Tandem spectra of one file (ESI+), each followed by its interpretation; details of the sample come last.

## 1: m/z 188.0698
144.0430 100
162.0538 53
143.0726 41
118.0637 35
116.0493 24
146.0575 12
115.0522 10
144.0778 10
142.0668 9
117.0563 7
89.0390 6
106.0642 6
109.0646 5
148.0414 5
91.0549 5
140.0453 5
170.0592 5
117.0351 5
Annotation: Fragment formulas: 162.0538 C9H8NO2+, 144.0430 C9H6NO+, 118.0637 C8H8N+, 116.0493 C8H6N+. The ion is C11H10NO2+. Likely class: Indoles and derivatives. Confidence 0.96. Retention 0.9 min.

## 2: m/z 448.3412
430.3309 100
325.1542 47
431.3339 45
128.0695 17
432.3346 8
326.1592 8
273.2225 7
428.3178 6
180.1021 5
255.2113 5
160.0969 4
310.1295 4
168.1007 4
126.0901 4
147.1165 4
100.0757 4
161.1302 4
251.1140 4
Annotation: The ion is C27H46NO4+. Likely class: Steroids and steroid derivatives. Confidence 0.96. Retention 5.6 min.

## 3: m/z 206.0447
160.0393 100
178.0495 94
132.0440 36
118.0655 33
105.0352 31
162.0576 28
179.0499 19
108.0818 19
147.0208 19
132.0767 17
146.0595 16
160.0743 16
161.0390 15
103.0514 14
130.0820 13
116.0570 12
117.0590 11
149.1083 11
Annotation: The ion is C10H8NO4+. Confidence 0.95. Retention 1.4 min.
Possible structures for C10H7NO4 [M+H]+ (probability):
xanthurenic acid, O=C(O)c1cc(O)c2cccc(O)c2n1 (0.26)
6-hydroxykynurenic acid, O=C(O)c1cc(=O)c2cc(O)ccc2[nH]1 (0.05)
not listed (0.69)

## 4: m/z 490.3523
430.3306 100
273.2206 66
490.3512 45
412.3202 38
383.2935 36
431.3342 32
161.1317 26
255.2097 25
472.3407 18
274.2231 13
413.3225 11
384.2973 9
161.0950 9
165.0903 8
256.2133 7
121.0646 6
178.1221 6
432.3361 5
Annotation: C29H48NO5+; most likely C29H47NO5 as [M+H]+. No structure assigned. Likely class: Steroids and steroid derivatives. Confidence 0.94. Retention 6.2 min.
Possible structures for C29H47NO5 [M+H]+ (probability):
CC(=O)OC1CC(CO)CNC12OC1CC3C4CCC5CC(O)CCC5(C)C4CCC3(C)C1C2C (in silico) (0.15)
CC(=O)OC1CCC2(C)C(CCC3C2CCC2(C)C3CC3OC4(NCC(CO)CC4O)C(C)C32)C1 (in silico) (0.03)
not listed (0.82)

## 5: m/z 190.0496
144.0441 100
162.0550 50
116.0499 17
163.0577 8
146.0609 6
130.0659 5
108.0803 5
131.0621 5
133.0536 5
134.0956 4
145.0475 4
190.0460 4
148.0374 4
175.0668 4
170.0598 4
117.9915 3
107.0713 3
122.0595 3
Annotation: C10H8NO3+; most likely C10H7NO3 as [M+H]+. No structure assigned. Confidence 0.94. Retention 0.8 min.
Possible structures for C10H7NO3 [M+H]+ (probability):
Kynurenic acid, O=C(O)c1cc(=O)c2ccccc2[nH]1 (0.36)
8-hydroxy-2-quinolinecarboxylic acid, O=C(O)c1ccc2cccc(O)c2n1 (0.05)
not listed (0.59)

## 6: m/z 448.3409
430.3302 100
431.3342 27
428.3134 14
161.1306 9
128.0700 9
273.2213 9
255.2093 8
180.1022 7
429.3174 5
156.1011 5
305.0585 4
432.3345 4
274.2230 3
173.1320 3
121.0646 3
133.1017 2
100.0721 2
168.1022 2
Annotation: Peaks explained: 430.3302 C27H44NO3+, 273.2213 C19H29O+, 255.2093 C19H27+, 161.1306 C12H17+, 156.1011 C8H14NO2+, 128.0700 C6H10NO2+. The ion is C27H46NO4+. Likely class: Steroids and steroid derivatives. Confidence 1.00. Retention 5.7 min.

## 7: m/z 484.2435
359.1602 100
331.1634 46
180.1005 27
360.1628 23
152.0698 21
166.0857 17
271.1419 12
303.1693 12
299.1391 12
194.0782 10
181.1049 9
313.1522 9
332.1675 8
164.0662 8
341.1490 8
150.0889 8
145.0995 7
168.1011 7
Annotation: Peaks explained: 331.1634 C18H23N2O4+, 180.1005 C10H14NO2+, 152.0698 C8H10NO2+. C26H34N3O6+; most likely C26H33N3O6 as [M+H]+. No structure assigned. Likely class: Tetrapyrroles and derivatives. Confidence 0.90. Retention 5.9 min.

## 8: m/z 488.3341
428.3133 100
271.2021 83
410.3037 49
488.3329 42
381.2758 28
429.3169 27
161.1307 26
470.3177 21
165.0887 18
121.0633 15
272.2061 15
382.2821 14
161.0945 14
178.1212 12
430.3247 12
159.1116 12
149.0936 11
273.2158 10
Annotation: Assigned ions: 428.3133 C27H42NO3+, 410.3037 C27H40NO2+, 381.2758 C26H37O2+, 271.2021 C19H27O+, 165.0887 C10H13O2+, 161.1307 C12H17+. C29H46NO5+; most likely C29H45NO5 as [M+H]+. No structure assigned. Likely class: Steroids and steroid derivatives. Confidence 0.93. Retention 6.5 min.

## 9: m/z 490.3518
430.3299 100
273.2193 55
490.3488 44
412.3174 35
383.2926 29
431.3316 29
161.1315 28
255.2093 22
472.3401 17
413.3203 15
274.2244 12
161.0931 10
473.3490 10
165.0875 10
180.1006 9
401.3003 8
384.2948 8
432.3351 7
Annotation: Peaks explained: 430.3299 C27H44NO3+, 273.2193 C19H29O+. C29H48NO5+; most likely C29H47NO5 as [M+H]+. No structure assigned. Likely class: Steroids and steroid derivatives. Confidence 0.93. Retention 6.1 min.
Possible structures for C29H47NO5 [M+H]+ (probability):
CC(=O)OC1CC(CO)CNC12OC1CC3C4CCC5CC(O)CCC5(C)C4CCC3(C)C1C2C (in silico) (0.15)
CC(=O)OC1CCC2(C)C(CCC3C2CCC2(C)C3CC3OC4(NCC(CO)CC4O)C(C)C32)C1 (in silico) (0.03)
not listed (0.82)

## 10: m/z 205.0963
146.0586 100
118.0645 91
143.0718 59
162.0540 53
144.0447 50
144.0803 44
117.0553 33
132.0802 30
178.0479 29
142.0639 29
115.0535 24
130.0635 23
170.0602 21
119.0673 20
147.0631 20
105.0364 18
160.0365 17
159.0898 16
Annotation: Fragment formulas: 146.0586 C9H8NO+, 144.0803 C10H10N+, 142.0639 C10H8N+, 132.0802 C9H10N+, 118.0645 C8H8N+, 115.0535 C9H7+. C11H12N2O2, [M+H]+: Tryptophan or an isomer (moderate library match). NC(Cc1c[nH]c2ccccc12)C(=O)O. Belongs to Organoheterocyclic compounds / Indoles and derivatives. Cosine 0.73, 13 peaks. Retention 0.9 min.

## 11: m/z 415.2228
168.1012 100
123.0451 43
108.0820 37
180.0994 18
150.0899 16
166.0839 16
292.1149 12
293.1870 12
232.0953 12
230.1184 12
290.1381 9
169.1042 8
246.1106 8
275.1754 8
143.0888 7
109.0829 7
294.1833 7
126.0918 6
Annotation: Fragments: 180.0994 C10H14NO2+, 168.1012 C9H14NO2+, 150.0899 C9H12NO+. The ion is C23H31N2O5+. Confidence 0.93. Retention 5.8 min.

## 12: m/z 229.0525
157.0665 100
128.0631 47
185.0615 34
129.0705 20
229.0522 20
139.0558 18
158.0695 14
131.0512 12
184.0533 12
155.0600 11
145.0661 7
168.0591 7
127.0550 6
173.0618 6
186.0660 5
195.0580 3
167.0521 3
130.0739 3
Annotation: No annotation. Retention 5.1 min.

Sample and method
Species: Homo sapiens
Instrument: maXis
Study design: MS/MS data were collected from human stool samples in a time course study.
Material: stool
Method: maXis instrument, MS/MS
Title: Human Stool Study from Human Stool
